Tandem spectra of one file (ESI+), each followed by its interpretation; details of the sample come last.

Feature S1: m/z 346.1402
up to 5%: 137.0700 [C7H9N2O+]; 163.0869; 164.0701 [C9H10NO2+]; 181.0976 [C9H13N2O2+]; 182.0818; 213.0890; 225.1022 [C14H13N2O+]; 268.1083 [C15H14N3O2+ (loss of C2H6O3)]; 287.1266. 5 to 20%: 86.0961 [C5H12N+]; 165.0659 [C8H9N2O2+]; 227.1060 [C15H15O2+]; 228.1135 [C13H14N3O+]; 273.1116 [C16H17O4+ (loss of CH3N3O)]; 328.1294 [C17H18N3O4+ (loss of H2O)]. over 20%: 214.0977 [C12H12N3O+]; 286.1194 [C15H16N3O3+ (loss of C2H4O2)]; 346.1405 [precursor].
Interpretation: Tentative composition C17H20N3O5+. RT = 2.5 min

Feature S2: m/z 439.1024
5 to 20%: 136.0617; 159.0915 [C10H11N2+]; 172.0871 [C10H10N3+]; 216.0762 [C11H10N3O2+]; 224.1196; 254.1300; 298.1218; 334.0961 [C15H17N3O4P+]. over 20%: 81.0334 [C5H5O+]; 98.9841 [H4O4P+]; 99.0440 [C5H7O2+]; 243.0886; 323.1155 [C15H20N2O4P+]; 341.1259 [C17H17N4O4+ (loss of H3PO4)]; 359.1363 [C17H19N4O5+ (loss of HPO3)]; 396.0977; 421.0948; 439.1036 [precursor].
Interpretation: The ion is C17H20N4O8P+. RT = 2.5 min

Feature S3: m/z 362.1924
up to 5%: 101.0709; 140.0707 [C7H10NO2+]; 169.0610 [C7H9N2O3+]; 185.0924 [C8H13N2O3+]; 187.0716 [C7H11N2O4+]; 195.0767; 213.0874 [C9H13N2O4+]. 5 to 20%: 84.0443 [C4H6NO+]; 86.0964; 102.0549 [C4H8NO2+]; 130.0499 [C5H8NO3+]; 169.1338 [C9H17N2O+]; 187.1444; 215.1395 [C10H19N2O3+]; 231.0982 [C9H15N2O5+]. over 20%: 74.0599 [C3H8NO+]; 132.1019 [C6H14NO2+]; 233.1502 [C10H21N2O4+].
Interpretation: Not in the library, but it fragments like gamma-Glu-Thr-Gly (CC(O)C(NC(=O)CCC(N)C(=O)O)C(=O)NCC(=O)O) offset by +56.0626 = +C4H8. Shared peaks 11, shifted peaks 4. So [M+H]+ of C15H27N3O7. The scaffold is a hypothesis. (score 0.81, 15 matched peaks). RT = 2.5 min

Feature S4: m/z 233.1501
up to 5%: 57.0335; 82.0364; 84.0444 [C4H6NO+]; 104.8573; 137.0271; 170.0180. 5 to 20%: 58.0651 [C3H8N+]; 132.1020 [C6H14NO2+]. over 20%: 56.0494 [C3H6N+]; 74.0599 [C3H8NO+]; 86.0964 [C5H12N+].
Interpretation: The ion is C10H21N2O4+. RT = 2.5 min

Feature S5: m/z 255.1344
up to 5%: 70.0650 [C4H8N+]; 94.0650 [C6H8N+]. 5 to 20%: 55.0542 [C4H7+]; 67.0541 [C5H7+]; 139.0388 [C7H7O3+]; 167.0338 [C8H7O4+ (loss of C4H12N2)]; 178.0500 [C9H8NO3+ (loss of C3H11NO)]; 192.1019 [C11H14NO2+ (loss of CH5NO2)]; 214.0712; 220.0970 [C12H14NO3+ (loss of H2O + NH3)]; 255.1338 [precursor]. over 20%: 72.0806 [C4H10N+]; 122.0599 [C7H8NO+]; 138.0549 [C7H8NO2+]; 150.0549 [C8H8NO2+]; 166.0499 [C8H8NO3+ (loss of C4H11NO)]; 196.0604 [C9H10NO4+ (loss of C3H9N)]; 238.1074 [C12H16NO4+ (loss of NH3)].
Interpretation: Ion C12H19N2O4+, likely [M+H]+ of C12H18N2O4; structure open. RT = 2.5 min

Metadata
Sample origin: Burkholderia
Acquired on: Orbitrap ID-X
Preparation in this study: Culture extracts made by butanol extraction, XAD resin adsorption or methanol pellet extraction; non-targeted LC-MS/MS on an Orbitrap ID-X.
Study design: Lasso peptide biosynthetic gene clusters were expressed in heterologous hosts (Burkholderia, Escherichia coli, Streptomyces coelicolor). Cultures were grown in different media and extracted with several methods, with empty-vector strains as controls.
Sample: extract: methanol pellet extraction; medium: M20; method: Orbitrap ID-X LC-MS/MS
Data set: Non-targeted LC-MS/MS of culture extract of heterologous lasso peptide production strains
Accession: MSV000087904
